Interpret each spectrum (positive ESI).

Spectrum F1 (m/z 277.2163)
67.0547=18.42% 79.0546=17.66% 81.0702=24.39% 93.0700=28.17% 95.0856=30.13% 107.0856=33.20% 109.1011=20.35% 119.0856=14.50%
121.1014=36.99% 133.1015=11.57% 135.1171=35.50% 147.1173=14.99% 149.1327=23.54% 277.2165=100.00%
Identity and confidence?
Ion formula C18H29O2+; adduct and structure open. Estimated probability 1.00. Observed at 577 s.
Peaks: 67.0547 C5H7+; 79.0546 C6H7+ (C12H22O2 lost); 81.0702 C6H9+ (C12H20O2 lost); 93.0700 C7H9+ (C11H20O2 lost); 95.0856 C7H11+ (C11H18O2 lost); 107.0856 C8H11+ (C10H18O2 lost); 109.1011 C8H13+ (C10H16O2 lost); 119.0856 C9H11+ (C9H18O2 lost); 121.1014 C9H13+ (C9H16O2 lost); 133.1015 C10H13+ (C8H16O2 lost); 135.1171 C10H15+ (C8H14O2 lost); 147.1173 C11H15+ (C7H14O2 lost); 149.1327 C11H17+ (C7H12O2 lost); 277.2165 precursor

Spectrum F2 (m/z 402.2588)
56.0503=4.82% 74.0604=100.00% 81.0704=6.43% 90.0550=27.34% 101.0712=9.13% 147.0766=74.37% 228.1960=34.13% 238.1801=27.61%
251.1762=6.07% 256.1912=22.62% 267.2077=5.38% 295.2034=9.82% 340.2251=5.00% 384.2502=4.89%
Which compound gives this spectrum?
C19H36N3O6+; most likely C19H35N3O6 as [M+H]+. No structure assigned. Estimated probability 0.97. Observed at 579 s.
Peaks: 56.0503 C3H6N+; 74.0604 C3H8NO+; 81.0704 C6H9+; 90.0550 C3H8NO2+; 101.0712 C4H9N2O+; 147.0766 C5H11N2O3+; 228.1960 C13H26NO2+ (C6H10N2O4 lost); 238.1801 C14H24NO2+ (C5H12N2O4 lost); 251.1762 C14H23N2O2+ (C5H13NO4 lost); 256.1912 C14H26NO3+ (C5H10N2O3 lost); 267.2077 C15H27N2O2+ (C4H9NO4 lost); 384.2502 C19H34N3O5+ (H2O lost)
Possible structures for C19H35N3O6 [M+H]+ (probability): CCCCCCCCCC(=O)NC(C(=O)NCC(=O)NC(C)C(=O)O)C(C)O (in silico): 0.15; CCCCCCCCCC(O)CC(=O)NCC(=O)NCC(=O)NC(C)C(=O)O (in silico): 0.03; other: 0.82

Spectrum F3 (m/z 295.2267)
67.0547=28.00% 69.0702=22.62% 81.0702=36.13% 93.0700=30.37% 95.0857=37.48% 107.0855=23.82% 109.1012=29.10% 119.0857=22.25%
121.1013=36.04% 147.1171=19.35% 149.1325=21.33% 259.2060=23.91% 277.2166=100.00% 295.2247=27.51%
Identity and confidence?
Ion formula C18H31O3+; adduct and structure open. Estimated probability 1.00. Observed at 579 s.
Peaks: 67.0547 C5H7+; 69.0702 C5H9+; 81.0702 C6H9+; 93.0700 C7H9+; 95.0857 C7H11+; 107.0855 C8H11+ (C10H20O3 lost); 109.1012 C8H13+ (C10H18O3 lost); 119.0857 C9H11+ (C9H20O3 lost); 121.1013 C9H13+ (C9H18O3 lost); 147.1171 C11H15+ (C7H16O3 lost); 149.1325 C11H17+ (C7H14O3 lost); 259.2060 C18H27O+ (2 H2O lost); 277.2166 C18H29O2+ (H2O lost); 295.2247 precursor

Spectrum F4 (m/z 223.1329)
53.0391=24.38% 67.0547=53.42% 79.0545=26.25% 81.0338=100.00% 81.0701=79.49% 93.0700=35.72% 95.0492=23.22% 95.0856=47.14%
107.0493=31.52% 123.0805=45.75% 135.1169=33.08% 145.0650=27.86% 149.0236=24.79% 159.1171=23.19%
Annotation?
Ion formula C13H19O3+; adduct and structure open. Estimated probability 1.00. Observed at 581 s.
Peaks: 53.0391 C4H5+ (C9H14O3 lost); 67.0547 C5H7+ (C8H12O3 lost); 79.0545 C6H7+ (C7H12O3 lost); 81.0338 C5H5O+ (C8H14O2 lost); 81.0701 C6H9+ (C7H10O3 lost); 93.0700 C7H9+ (C6H10O3 lost); 95.0492 C6H7O+ (C7H12O2 lost); 95.0856 C7H11+ (C6H8O3 lost); 107.0493 C7H7O+ (C6H12O2 lost); 123.0805 C8H11O+ (C5H8O2 lost); 135.1169 C10H15+ (C3H4O3 lost); 145.0650 C10H9O+ (C3H10O2 lost); 159.1171 C12H15+ (CH2O2 + H2O lost)

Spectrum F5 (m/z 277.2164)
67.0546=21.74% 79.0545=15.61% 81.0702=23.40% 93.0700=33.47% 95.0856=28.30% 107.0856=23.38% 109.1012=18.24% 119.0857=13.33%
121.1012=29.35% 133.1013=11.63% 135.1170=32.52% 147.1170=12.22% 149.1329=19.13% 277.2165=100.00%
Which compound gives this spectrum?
Ion formula C18H29O2+; adduct and structure open. Estimated probability 1.00. Observed at 582 s.
Peaks: 67.0546 C5H7+; 79.0545 C6H7+ (C12H22O2 lost); 81.0702 C6H9+ (C12H20O2 lost); 93.0700 C7H9+ (C11H20O2 lost); 95.0856 C7H11+ (C11H18O2 lost); 107.0856 C8H11+ (C10H18O2 lost); 109.1012 C8H13+ (C10H16O2 lost); 119.0857 C9H11+ (C9H18O2 lost); 121.1012 C9H13+ (C9H16O2 lost); 133.1013 C10H13+ (C8H16O2 lost); 135.1170 C10H15+ (C8H14O2 lost); 147.1170 C11H15+ (C7H14O2 lost); 149.1329 C11H17+ (C7H12O2 lost); 277.2165 precursor

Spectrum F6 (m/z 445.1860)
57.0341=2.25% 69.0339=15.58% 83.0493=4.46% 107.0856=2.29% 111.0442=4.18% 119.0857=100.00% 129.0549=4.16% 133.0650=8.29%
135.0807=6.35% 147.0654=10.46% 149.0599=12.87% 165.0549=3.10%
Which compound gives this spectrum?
Ion formula C24H29O8+; adduct and structure open. Estimated probability 0.99. Observed at 583 s.
Peaks: 69.0339 C4H5O+; 83.0493 C5H7O+; 111.0442 C6H7O2+; 119.0857 C9H11+; 129.0549 C6H9O3+; 133.0650 C9H9O+; 135.0807 C9H11O+; 147.0654 C6H11O4+; 149.0599 C9H9O2+

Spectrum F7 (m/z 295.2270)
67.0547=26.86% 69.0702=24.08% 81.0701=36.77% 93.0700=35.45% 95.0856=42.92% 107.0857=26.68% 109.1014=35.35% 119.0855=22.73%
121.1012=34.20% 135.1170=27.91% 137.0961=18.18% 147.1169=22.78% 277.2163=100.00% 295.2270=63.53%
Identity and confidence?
Ion formula C18H31O3+; adduct and structure open. Estimated probability 1.00. Observed at 584 s.
Peaks: 67.0547 C5H7+; 69.0702 C5H9+; 81.0701 C6H9+; 93.0700 C7H9+; 95.0856 C7H11+; 107.0857 C8H11+ (C10H20O3 lost); 109.1014 C8H13+ (C10H18O3 lost); 119.0855 C9H11+ (C9H20O3 lost); 121.1012 C9H13+ (C9H18O3 lost); 135.1170 C10H15+ (C8H16O3 lost); 137.0961 C9H13O+ (C9H18O2 lost); 147.1169 C11H15+ (C7H16O3 lost); 277.2163 C18H29O2+ (H2O lost); 295.2270 precursor

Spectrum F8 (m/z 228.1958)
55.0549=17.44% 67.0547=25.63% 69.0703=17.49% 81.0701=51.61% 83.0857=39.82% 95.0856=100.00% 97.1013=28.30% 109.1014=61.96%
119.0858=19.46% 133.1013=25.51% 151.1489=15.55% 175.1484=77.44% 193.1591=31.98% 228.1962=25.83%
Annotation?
Ion formula C13H26NO2+; adduct and structure open. Class: Fatty Acyls. Estimated probability 1.00. Observed at 585 s.
Peaks: 55.0549 C4H7+ (C9H19NO2 lost); 67.0547 C5H7+ (C8H19NO2 lost); 69.0703 C5H9+ (C8H17NO2 lost); 81.0701 C6H9+ (C7H17NO2 lost); 83.0857 C6H11+ (C7H15NO2 lost); 95.0856 C7H11+ (C6H15NO2 lost); 97.1013 C7H13+ (C6H13NO2 lost); 109.1014 C8H13+ (C5H13NO2 lost); 119.0858 C9H11+ (C4H15NO2 lost); 133.1013 C10H13+ (C3H13NO2 lost); 151.1489 C11H19+ (C2H7NO2 lost); 175.1484 C13H19+ (2 H2O + NH3 lost); 193.1591 C13H21O+ (H2O + NH3 lost); 228.1962 precursor

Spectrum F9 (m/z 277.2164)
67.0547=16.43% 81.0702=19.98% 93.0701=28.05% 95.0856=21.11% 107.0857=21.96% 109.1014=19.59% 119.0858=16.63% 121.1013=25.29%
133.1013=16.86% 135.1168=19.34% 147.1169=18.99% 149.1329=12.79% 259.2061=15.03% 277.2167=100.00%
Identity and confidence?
Ion formula C18H29O2+; adduct and structure open. Estimated probability 1.00. Observed at 587 s.
Peaks: 67.0547 C5H7+; 81.0702 C6H9+ (C12H20O2 lost); 93.0701 C7H9+ (C11H20O2 lost); 95.0856 C7H11+ (C11H18O2 lost); 107.0857 C8H11+ (C10H18O2 lost); 109.1014 C8H13+ (C10H16O2 lost); 119.0858 C9H11+ (C9H18O2 lost); 121.1013 C9H13+ (C9H16O2 lost); 133.1013 C10H13+ (C8H16O2 lost); 135.1168 C10H15+ (C8H14O2 lost); 147.1169 C11H15+ (C7H14O2 lost); 149.1329 C11H17+ (C7H12O2 lost); 259.2061 C18H27O+ (H2O lost); 277.2167 precursor

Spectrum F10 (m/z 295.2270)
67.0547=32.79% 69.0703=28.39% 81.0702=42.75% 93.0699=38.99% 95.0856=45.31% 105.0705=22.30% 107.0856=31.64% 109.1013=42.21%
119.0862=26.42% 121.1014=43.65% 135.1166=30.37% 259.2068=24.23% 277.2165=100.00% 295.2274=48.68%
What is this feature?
Ion formula C18H31O3+; adduct and structure open. Estimated probability 1.00. Observed at 589 s.
Peaks: 67.0547 C5H7+; 69.0703 C5H9+; 81.0702 C6H9+; 93.0699 C7H9+; 95.0856 C7H11+; 105.0705 C8H9+ (C10H22O3 lost); 107.0856 C8H11+ (C10H20O3 lost); 109.1013 C8H13+ (C10H18O3 lost); 119.0862 C9H11+ (C9H20O3 lost); 121.1014 C9H13+ (C9H18O3 lost); 135.1166 C10H15+ (C8H16O3 lost); 259.2068 C18H27O+ (2 H2O lost); 277.2165 C18H29O2+ (H2O lost); 295.2274 precursor

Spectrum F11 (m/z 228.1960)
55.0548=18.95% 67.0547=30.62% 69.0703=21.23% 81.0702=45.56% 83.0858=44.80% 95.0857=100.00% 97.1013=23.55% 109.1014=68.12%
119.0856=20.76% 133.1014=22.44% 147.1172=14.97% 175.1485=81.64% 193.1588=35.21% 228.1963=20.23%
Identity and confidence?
Ion formula C13H26NO2+; adduct and structure open. Class: Fatty Acyls. Estimated probability 1.00. Observed at 590 s.
Peaks: 55.0548 C4H7+ (C9H19NO2 lost); 67.0547 C5H7+ (C8H19NO2 lost); 69.0703 C5H9+ (C8H17NO2 lost); 81.0702 C6H9+ (C7H17NO2 lost); 83.0858 C6H11+ (C7H15NO2 lost); 95.0857 C7H11+ (C6H15NO2 lost); 97.1013 C7H13+ (C6H13NO2 lost); 109.1014 C8H13+ (C5H13NO2 lost); 119.0856 C9H11+ (C4H15NO2 lost); 133.1014 C10H13+ (C3H13NO2 lost); 147.1172 C11H15+ (C2H11NO2 lost); 175.1485 C13H19+ (2 H2O + NH3 lost); 193.1588 C13H21O+ (H2O + NH3 lost); 228.1963 precursor

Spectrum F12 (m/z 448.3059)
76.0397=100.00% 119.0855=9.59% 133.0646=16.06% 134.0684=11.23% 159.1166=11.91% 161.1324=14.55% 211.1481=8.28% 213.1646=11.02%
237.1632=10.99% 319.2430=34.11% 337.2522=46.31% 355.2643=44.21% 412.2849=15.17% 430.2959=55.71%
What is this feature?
Ion formula C26H42NO5+; adduct and structure open. Class: Steroids and steroid derivatives. Estimated probability 1.00. Observed at 597 s.
Peaks: 76.0397 C2H6NO2+; 119.0855 C9H11+; 133.0646 C9H9O+; 159.1166 C12H15+; 161.1324 C12H17+; 211.1481 C16H19+; 213.1646 C16H21+; 237.1632 C18H21+; 319.2430 C24H31+ (C2H11NO5 lost); 337.2522 C24H33O+ (C2H9NO4 lost); 355.2643 C24H35O2+ (C2H7NO3 lost); 412.2849 C26H38NO3+ (2 H2O lost); 430.2959 C26H40NO4+ (H2O lost)

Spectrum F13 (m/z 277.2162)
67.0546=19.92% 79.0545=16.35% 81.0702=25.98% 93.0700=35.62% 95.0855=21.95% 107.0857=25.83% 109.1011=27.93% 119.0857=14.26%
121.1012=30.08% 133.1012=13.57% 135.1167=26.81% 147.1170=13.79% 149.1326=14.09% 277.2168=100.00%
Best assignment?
Ion formula C18H29O2+; adduct and structure open. Class: Fatty Acyls. Estimated probability 1.00. Observed at 597 s.
Peaks: 67.0546 C5H7+; 79.0545 C6H7+ (C12H22O2 lost); 81.0702 C6H9+ (C12H20O2 lost); 93.0700 C7H9+ (C11H20O2 lost); 95.0855 C7H11+ (C11H18O2 lost); 107.0857 C8H11+ (C10H18O2 lost); 109.1011 C8H13+ (C10H16O2 lost); 119.0857 C9H11+ (C9H18O2 lost); 121.1012 C9H13+ (C9H16O2 lost); 133.1012 C10H13+ (C8H16O2 lost); 135.1167 C10H15+ (C8H14O2 lost); 147.1170 C11H15+ (C7H14O2 lost); 149.1326 C11H17+ (C7H12O2 lost); 277.2168 precursor

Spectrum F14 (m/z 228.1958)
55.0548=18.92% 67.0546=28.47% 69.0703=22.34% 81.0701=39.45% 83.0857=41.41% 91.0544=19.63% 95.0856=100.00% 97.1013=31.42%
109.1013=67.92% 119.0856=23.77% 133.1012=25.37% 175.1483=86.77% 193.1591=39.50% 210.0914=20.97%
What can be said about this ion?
Ion formula C13H26NO2+; adduct and structure open. Class: Fatty Acyls. Estimated probability 1.00. Observed at 601 s.
Peaks: 55.0548 C4H7+ (C9H19NO2 lost); 67.0546 C5H7+ (C8H19NO2 lost); 69.0703 C5H9+ (C8H17NO2 lost); 81.0701 C6H9+ (C7H17NO2 lost); 83.0857 C6H11+ (C7H15NO2 lost); 91.0544 C7H7+ (C6H19NO2 lost); 95.0856 C7H11+ (C6H15NO2 lost); 97.1013 C7H13+ (C6H13NO2 lost); 109.1013 C8H13+ (C5H13NO2 lost); 119.0856 C9H11+ (C4H15NO2 lost); 133.1012 C10H13+ (C3H13NO2 lost); 175.1483 C13H19+ (2 H2O + NH3 lost); 193.1591 C13H21O+ (H2O + NH3 lost)

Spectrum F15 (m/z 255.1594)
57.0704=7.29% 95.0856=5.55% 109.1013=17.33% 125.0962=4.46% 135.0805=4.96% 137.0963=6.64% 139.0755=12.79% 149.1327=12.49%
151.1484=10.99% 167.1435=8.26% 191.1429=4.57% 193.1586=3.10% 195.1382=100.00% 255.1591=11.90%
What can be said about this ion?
Ion formula C14H23O4+; adduct and structure open. Estimated probability 0.99. Observed at 602 s.
Peaks: 57.0704 C4H9+ (C10H14O4 lost); 95.0856 C7H11+ (C7H12O4 lost); 109.1013 C8H13+ (C6H10O4 lost); 125.0962 C8H13O+ (C6H10O3 lost); 135.0805 C9H11O+ (C5H12O3 lost); 137.0963 C9H13O+ (C5H10O3 lost); 139.0755 C8H11O2+ (C6H12O2 lost); 149.1327 C11H17+ (C3H6O4 lost); 151.1484 C11H19+ (C3H4O4 lost); 167.1435 C11H19O+ (C3H4O3 lost); 191.1429 C13H19O+ (CH2O2 + H2O lost); 195.1382 C12H19O2+ (C2H4O2 lost); 255.1591 precursor

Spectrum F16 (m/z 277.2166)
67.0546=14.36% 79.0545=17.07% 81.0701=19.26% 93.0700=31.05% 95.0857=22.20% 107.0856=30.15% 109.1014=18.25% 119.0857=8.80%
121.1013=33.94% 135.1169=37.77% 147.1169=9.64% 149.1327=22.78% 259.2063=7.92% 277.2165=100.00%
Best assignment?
Ion formula C18H29O2+; adduct and structure open. Estimated probability 1.00. Observed at 603 s.
Peaks: 67.0546 C5H7+; 79.0545 C6H7+ (C12H22O2 lost); 81.0701 C6H9+ (C12H20O2 lost); 93.0700 C7H9+ (C11H20O2 lost); 95.0857 C7H11+ (C11H18O2 lost); 107.0856 C8H11+ (C10H18O2 lost); 109.1014 C8H13+ (C10H16O2 lost); 119.0857 C9H11+ (C9H18O2 lost); 121.1013 C9H13+ (C9H16O2 lost); 135.1169 C10H15+ (C8H14O2 lost); 147.1169 C11H15+ (C7H14O2 lost); 149.1327 C11H17+ (C7H12O2 lost); 259.2063 C18H27O+ (H2O lost); 277.2165 precursor

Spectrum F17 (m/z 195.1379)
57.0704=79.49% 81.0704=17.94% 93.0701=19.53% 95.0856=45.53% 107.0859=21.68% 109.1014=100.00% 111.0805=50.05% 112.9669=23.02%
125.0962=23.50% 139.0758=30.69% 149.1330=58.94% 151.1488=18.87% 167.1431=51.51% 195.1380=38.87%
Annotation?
Ion formula C12H19O2+; adduct and structure open. Estimated probability 1.00. Observed at 604 s.
Peaks: 57.0704 C4H9+ (C8H10O2 lost); 81.0704 C6H9+ (C6H10O2 lost); 93.0701 C7H9+ (C5H10O2 lost); 95.0856 C7H11+ (C5H8O2 lost); 107.0859 C8H11+ (C4H8O2 lost); 109.1014 C8H13+ (C4H6O2 lost); 111.0805 C7H11O+ (C5H8O lost); 125.0962 C8H13O+ (C4H6O lost); 139.0758 C8H11O2+ (C4H8 lost); 149.1330 C11H17+ (CH2O2 lost); 151.1488 C11H19+ (CO2 lost); 167.1431 C11H19O+ (CO lost); 195.1380 precursor

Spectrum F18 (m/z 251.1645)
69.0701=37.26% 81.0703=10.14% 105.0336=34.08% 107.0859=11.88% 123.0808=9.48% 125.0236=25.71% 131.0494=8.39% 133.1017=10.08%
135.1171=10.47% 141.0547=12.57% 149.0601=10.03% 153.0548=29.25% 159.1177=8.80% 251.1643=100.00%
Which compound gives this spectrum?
Ion formula C15H23O3+; adduct and structure open. Estimated probability 1.00. Observed at 604 s.
Peaks: 69.0701 C5H9+ (C10H14O3 lost); 81.0703 C6H9+ (C9H14O3 lost); 105.0336 C7H5O+ (C8H18O2 lost); 107.0859 C8H11+ (C7H12O3 lost); 123.0808 C8H11O+ (C7H12O2 lost); 125.0236 C6H5O3+ (C9H18 lost); 131.0494 C9H7O+ (C6H16O2 lost); 133.1017 C10H13+ (C5H10O3 lost); 135.1171 C10H15+ (C5H8O3 lost); 141.0547 C7H9O3+ (C8H14 lost); 149.0601 C9H9O2+ (C6H14O lost); 153.0548 C8H9O3+ (C7H14 lost); 159.1177 C12H15+ (C3H8O3 lost); 251.1643 precursor

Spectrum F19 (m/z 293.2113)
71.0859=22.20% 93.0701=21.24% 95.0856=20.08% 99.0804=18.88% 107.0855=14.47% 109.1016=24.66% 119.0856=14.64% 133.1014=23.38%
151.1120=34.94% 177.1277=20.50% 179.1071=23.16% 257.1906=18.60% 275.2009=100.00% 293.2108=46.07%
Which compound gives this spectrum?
Ion formula C18H29O3+; adduct and structure open. Estimated probability 1.00. Observed at 606 s.
Peaks: 71.0859 C5H11+; 93.0701 C7H9+; 95.0856 C7H11+ (C11H18O3 lost); 99.0804 C6H11O+ (C12H18O2 lost); 107.0855 C8H11+ (C10H18O3 lost); 109.1016 C8H13+ (C10H16O3 lost); 119.0856 C9H11+ (C9H18O3 lost); 133.1014 C10H13+ (C8H16O3 lost); 151.1120 C10H15O+ (C8H14O2 lost); 177.1277 C12H17O+ (C6H12O2 lost); 179.1071 C11H15O2+ (C7H14O lost); 257.1906 C18H25O+ (2 H2O lost); 275.2009 C18H27O2+ (H2O lost); 293.2108 precursor

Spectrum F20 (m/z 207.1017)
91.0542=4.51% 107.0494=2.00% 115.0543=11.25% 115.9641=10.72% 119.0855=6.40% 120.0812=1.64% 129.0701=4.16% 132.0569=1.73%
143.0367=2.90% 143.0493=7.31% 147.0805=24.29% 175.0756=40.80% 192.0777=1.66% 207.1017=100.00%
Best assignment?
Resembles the [M+H-H2O]+ spectrum of Sinapyl alcohol (COc1cc(C=CCO)cc(OC)c1O, m/z 193.0859); the precursor differs by +CH2. 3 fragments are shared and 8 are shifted. Ion formula C12H15O3+. The formula is firmer than the structure. Observed at 609 s.
Peaks: 91.0542 C7H7+ (C5H8O3 lost); 115.0543 C9H7+ (C3H8O3 lost); 119.0855 C9H11+ (C3H4O3 lost); 129.0701 C10H9+ (C2H6O3 lost); 143.0493 C10H7O+ (C2H8O2 lost); 147.0805 C10H11O+ (C2H4O2 lost); 175.0756 C11H11O2+ (CH4O lost); 207.1017 precursor

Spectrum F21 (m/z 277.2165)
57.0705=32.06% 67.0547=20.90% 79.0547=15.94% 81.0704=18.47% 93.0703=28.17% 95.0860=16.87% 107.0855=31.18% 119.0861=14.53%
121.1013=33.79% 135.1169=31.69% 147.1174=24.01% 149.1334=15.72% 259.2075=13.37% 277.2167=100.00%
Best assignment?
Ion formula C18H29O2+; adduct and structure open. Class: Fatty Acyls. Estimated probability 1.00. Observed at 619 s.
Peaks: 57.0705 C4H9+; 67.0547 C5H7+; 79.0547 C6H7+ (C12H22O2 lost); 81.0704 C6H9+ (C12H20O2 lost); 93.0703 C7H9+ (C11H20O2 lost); 95.0860 C7H11+ (C11H18O2 lost); 107.0855 C8H11+ (C10H18O2 lost); 119.0861 C9H11+ (C9H18O2 lost); 121.1013 C9H13+ (C9H16O2 lost); 135.1169 C10H15+ (C8H14O2 lost); 147.1174 C11H15+ (C7H14O2 lost); 149.1334 C11H17+ (C7H12O2 lost); 277.2167 precursor

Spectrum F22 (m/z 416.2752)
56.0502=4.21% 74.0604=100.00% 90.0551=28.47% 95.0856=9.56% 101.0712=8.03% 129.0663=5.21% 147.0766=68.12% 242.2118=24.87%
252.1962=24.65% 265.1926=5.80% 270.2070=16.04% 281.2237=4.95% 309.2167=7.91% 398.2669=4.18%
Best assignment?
C20H38N3O6+; most likely C20H37N3O6 as [M+H]+. No structure assigned. Class: Carboxylic acids and derivatives. Estimated probability 0.98. Observed at 619 s.
Peaks: 56.0502 C3H6N+; 74.0604 C3H8NO+; 90.0551 C3H8NO2+; 95.0856 C7H11+; 101.0712 C4H9N2O+; 129.0663 C5H9N2O2+; 147.0766 C5H11N2O3+; 242.2118 C14H28NO2+ (C6H10N2O4 lost); 252.1962 C15H26NO2+ (C5H12N2O4 lost); 265.1926 C15H25N2O2+ (C5H13NO4 lost); 270.2070 C15H28NO3+ (C5H10N2O3 lost); 281.2237 C16H29N2O2+ (C4H9NO4 lost); 309.2167 C17H29N2O3+ (C3H9NO3 lost); 398.2669 C20H36N3O5+ (H2O lost)

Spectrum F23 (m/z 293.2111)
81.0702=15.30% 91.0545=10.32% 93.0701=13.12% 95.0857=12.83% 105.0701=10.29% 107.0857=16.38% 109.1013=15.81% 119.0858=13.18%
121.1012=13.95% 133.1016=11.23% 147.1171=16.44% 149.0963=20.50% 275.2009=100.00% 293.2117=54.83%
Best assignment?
Ion formula C18H29O3+; adduct and structure open. Class: Fatty Acyls. Estimated probability 1.00. Observed at 620 s.
Peaks: 81.0702 C6H9+; 91.0545 C7H7+; 93.0701 C7H9+; 95.0857 C7H11+ (C11H18O3 lost); 105.0701 C8H9+ (C10H20O3 lost); 107.0857 C8H11+ (C10H18O3 lost); 109.1013 C8H13+ (C10H16O3 lost); 119.0858 C9H11+ (C9H18O3 lost); 121.1012 C9H13+ (C9H16O3 lost); 133.1016 C10H13+ (C8H16O3 lost); 147.1171 C11H15+ (C7H14O3 lost); 149.0963 C10H13O+ (C8H16O2 lost); 275.2009 C18H27O2+ (H2O lost); 293.2117 precursor

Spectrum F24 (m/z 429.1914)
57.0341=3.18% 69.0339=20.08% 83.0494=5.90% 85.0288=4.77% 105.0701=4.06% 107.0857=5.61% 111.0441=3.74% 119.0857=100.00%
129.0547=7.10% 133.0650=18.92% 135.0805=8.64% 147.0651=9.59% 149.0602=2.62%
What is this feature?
Ion formula C24H29O7+; adduct and structure open. Estimated probability 0.94. Observed at 620 s.
Peaks: 69.0339 C4H5O+; 83.0494 C5H7O+; 85.0288 C4H5O2+; 105.0701 C8H9+; 107.0857 C8H11+; 119.0857 C9H11+; 129.0547 C6H9O3+; 133.0650 C9H9O+; 135.0805 C9H11O+; 147.0651 C6H11O4+

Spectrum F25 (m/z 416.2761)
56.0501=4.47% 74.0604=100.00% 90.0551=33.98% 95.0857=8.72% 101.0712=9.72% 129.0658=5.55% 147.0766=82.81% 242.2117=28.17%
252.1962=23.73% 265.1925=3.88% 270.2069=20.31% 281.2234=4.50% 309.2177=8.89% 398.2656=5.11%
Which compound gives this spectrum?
C20H38N3O6+; most likely C20H37N3O6 as [M+H]+. No structure assigned. Class: Carboxylic acids and derivatives. Estimated probability 0.98. Observed at 624 s.
Peaks: 56.0501 C3H6N+; 74.0604 C3H8NO+; 90.0551 C3H8NO2+; 95.0857 C7H11+; 101.0712 C4H9N2O+; 129.0658 C5H9N2O2+; 147.0766 C5H11N2O3+; 242.2117 C14H28NO2+ (C6H10N2O4 lost); 252.1962 C15H26NO2+ (C5H12N2O4 lost); 270.2069 C15H28NO3+ (C5H10N2O3 lost); 281.2234 C16H29N2O2+ (C4H9NO4 lost); 309.2177 C17H29N2O3+ (C3H9NO3 lost); 398.2656 C20H36N3O5+ (H2O lost)

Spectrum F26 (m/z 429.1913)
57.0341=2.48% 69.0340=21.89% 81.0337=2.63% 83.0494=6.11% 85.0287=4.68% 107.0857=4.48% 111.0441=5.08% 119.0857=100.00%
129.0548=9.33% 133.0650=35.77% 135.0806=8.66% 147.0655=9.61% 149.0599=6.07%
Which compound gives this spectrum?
Ion formula C24H29O7+; adduct and structure open. Estimated probability 0.94. Observed at 626 s.
Peaks: 69.0340 C4H5O+; 83.0494 C5H7O+; 85.0287 C4H5O2+; 107.0857 C8H11+; 111.0441 C6H7O2+; 119.0857 C9H11+; 129.0548 C6H9O3+; 133.0650 C9H9O+; 135.0806 C9H11O+; 147.0655 C6H11O4+; 149.0599 C9H9O2+

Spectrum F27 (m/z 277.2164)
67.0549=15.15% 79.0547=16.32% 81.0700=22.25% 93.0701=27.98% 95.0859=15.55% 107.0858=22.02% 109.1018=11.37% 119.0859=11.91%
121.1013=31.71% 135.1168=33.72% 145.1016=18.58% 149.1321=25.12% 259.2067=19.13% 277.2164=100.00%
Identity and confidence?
Ion formula C18H29O2+; adduct and structure open. Estimated probability 1.00. Observed at 627 s.
Peaks: 67.0549 C5H7+; 79.0547 C6H7+ (C12H22O2 lost); 81.0700 C6H9+ (C12H20O2 lost); 93.0701 C7H9+ (C11H20O2 lost); 95.0859 C7H11+ (C11H18O2 lost); 107.0858 C8H11+ (C10H18O2 lost); 109.1018 C8H13+ (C10H16O2 lost); 119.0859 C9H11+ (C9H18O2 lost); 121.1013 C9H13+ (C9H16O2 lost); 135.1168 C10H15+ (C8H14O2 lost); 145.1016 C11H13+ (C7H16O2 lost); 149.1321 C11H17+ (C7H12O2 lost); 259.2067 C18H27O+ (H2O lost); 277.2164 precursor

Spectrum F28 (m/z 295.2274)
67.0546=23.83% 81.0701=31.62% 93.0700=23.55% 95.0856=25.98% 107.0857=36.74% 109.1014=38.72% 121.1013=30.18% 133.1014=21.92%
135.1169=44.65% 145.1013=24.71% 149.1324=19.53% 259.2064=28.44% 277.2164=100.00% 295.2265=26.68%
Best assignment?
Ion formula C18H31O3+; adduct and structure open. Estimated probability 1.00. Observed at 630 s.
Peaks: 67.0546 C5H7+; 81.0701 C6H9+; 93.0700 C7H9+; 95.0856 C7H11+; 107.0857 C8H11+ (C10H20O3 lost); 109.1014 C8H13+ (C10H18O3 lost); 121.1013 C9H13+ (C9H18O3 lost); 133.1014 C10H13+ (C8H18O3 lost); 135.1169 C10H15+ (C8H16O3 lost); 145.1013 C11H13+ (C7H18O3 lost); 149.1324 C11H17+ (C7H14O3 lost); 259.2064 C18H27O+ (2 H2O lost); 277.2164 C18H29O2+ (H2O lost); 295.2265 precursor

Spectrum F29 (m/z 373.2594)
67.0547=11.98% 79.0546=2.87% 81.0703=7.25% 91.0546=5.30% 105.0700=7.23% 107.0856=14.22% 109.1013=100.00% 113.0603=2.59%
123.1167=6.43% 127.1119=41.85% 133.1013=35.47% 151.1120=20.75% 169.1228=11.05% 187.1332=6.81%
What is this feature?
Ion formula C20H37O6+; adduct and structure open. Estimated probability 1.00. Observed at 637 s.
Peaks: 67.0547 C5H7+; 81.0703 C6H9+; 91.0546 C7H7+; 105.0700 C8H9+; 107.0856 C8H11+; 109.1013 C8H13+; 123.1167 C9H15+; 127.1119 C8H15O+; 133.1013 C10H13+; 151.1120 C10H15O+; 169.1228 C10H17O2+; 187.1332 C10H19O3+ (C10H18O3 lost)
Possible structures (probability): verbalactone, CCCCCC1CC(O)CC(=O)OC(CCCCC)CC(O)CC(=O)O1 as [M+H]+: 0.09; 4-Hydroxy-10-methyl-2-oxecanone, CC1CCCCCC(O)CC(=O)O1 as [2M+H]+: 0.04; 4-hydroxy-6-(3-methylbutyl)oxan-2-one, CC(C)CCC1CC(O)CC(=O)O1 as [2M+H]+: 0.04; 4-hydroxy-6-pentyloxan-2-one, CCCCCC1CC(O)CC(=O)O1 as [2M+H]+: 0.03; other: 0.80

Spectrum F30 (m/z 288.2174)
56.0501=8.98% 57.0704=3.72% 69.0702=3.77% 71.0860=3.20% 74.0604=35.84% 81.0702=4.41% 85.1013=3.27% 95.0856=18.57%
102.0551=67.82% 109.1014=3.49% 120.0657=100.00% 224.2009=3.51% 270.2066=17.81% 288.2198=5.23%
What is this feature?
Ion formula C15H30NO4+; adduct and structure open. Class: Carboxylic acids and derivatives. Estimated probability 1.00. Observed at 649 s.
Peaks: 56.0501 C3H6N+; 74.0604 C3H8NO+; 81.0702 C6H9+; 95.0856 C7H11+ (C8H19NO4 lost); 102.0551 C4H8NO2+ (C11H22O2 lost); 120.0657 C4H10NO3+ (C11H20O lost); 270.2066 C15H28NO3+ (H2O lost); 288.2198 precursor

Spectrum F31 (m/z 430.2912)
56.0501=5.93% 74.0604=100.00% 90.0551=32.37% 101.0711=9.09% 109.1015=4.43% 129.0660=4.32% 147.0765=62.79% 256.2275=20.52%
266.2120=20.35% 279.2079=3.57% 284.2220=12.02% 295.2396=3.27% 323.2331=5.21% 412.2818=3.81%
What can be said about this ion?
C21H40N3O6+; most likely C21H39N3O6 as [M+H]+. No structure assigned. Estimated probability 0.95. Observed at 652 s.
Peaks: 56.0501 C3H6N+; 74.0604 C3H8NO+; 90.0551 C3H8NO2+; 101.0711 C4H9N2O+; 109.1015 C8H13+; 129.0660 C5H9N2O2+; 147.0765 C5H11N2O3+; 256.2275 C15H30NO2+ (C6H10N2O4 lost); 266.2120 C16H28NO2+ (C5H12N2O4 lost); 284.2220 C16H30NO3+ (C5H10N2O3 lost); 323.2331 C18H31N2O3+ (C3H9NO3 lost)
Possible structures for C21H39N3O6 [M+H]+ (probability): CCCCCCCCCCCC(=O)NC(C(=O)NCC(=O)NC(C)C(=O)O)C(C)O (in silico): 0.16; other: 0.84

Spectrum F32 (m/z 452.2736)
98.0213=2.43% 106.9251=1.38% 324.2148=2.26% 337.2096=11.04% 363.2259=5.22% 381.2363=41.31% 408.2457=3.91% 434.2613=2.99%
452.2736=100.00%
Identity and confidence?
C21H39N3NaO6+; most likely C21H39N3O6 as [M+Na]+. No structure assigned. Estimated probability 0.95. Observed at 654 s.
Peaks: 98.0213 C2H5NNaO2+; 337.2096 C16H30N2NaO4+ (C5H9NO2 lost); 363.2259 C18H32N2NaO4+ (C3H7NO2 lost); 381.2363 C18H34N2NaO5+ (C3H5NO lost); 408.2457 C19H35N3NaO5+ (C2H4O lost); 434.2613 C21H37N3NaO5+ (H2O lost); 452.2736 precursor

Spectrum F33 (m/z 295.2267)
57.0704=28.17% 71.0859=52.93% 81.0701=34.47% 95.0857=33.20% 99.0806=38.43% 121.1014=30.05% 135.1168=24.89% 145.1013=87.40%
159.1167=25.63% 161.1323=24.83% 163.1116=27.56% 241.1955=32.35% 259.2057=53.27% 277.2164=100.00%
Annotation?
Ion formula C18H31O3+; adduct and structure open. Estimated probability 1.00. Observed at 657 s.
Peaks: 57.0704 C4H9+; 71.0859 C5H11+; 81.0701 C6H9+; 95.0857 C7H11+; 99.0806 C6H11O+ (C12H20O2 lost); 121.1014 C9H13+ (C9H18O3 lost); 135.1168 C10H15+ (C8H16O3 lost); 145.1013 C11H13+ (C7H18O3 lost); 159.1167 C12H15+ (C6H16O3 lost); 161.1323 C12H17+ (C6H14O3 lost); 163.1116 C11H15O+ (C7H16O2 lost); 241.1955 C18H25+ (3 H2O lost); 259.2057 C18H27O+ (2 H2O lost); 277.2164 C18H29O2+ (H2O lost)

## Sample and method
Source given for the study: 818|Bacteroides thetaiotaomicron
MS platform: Q Exactive
This injection: method: C18 reverse phase, positive mode, Q Exactive; medium: PSB; extract: C18 SPE, methanol-water (1:1); treatment: Fries extract; time: 72 h
Study: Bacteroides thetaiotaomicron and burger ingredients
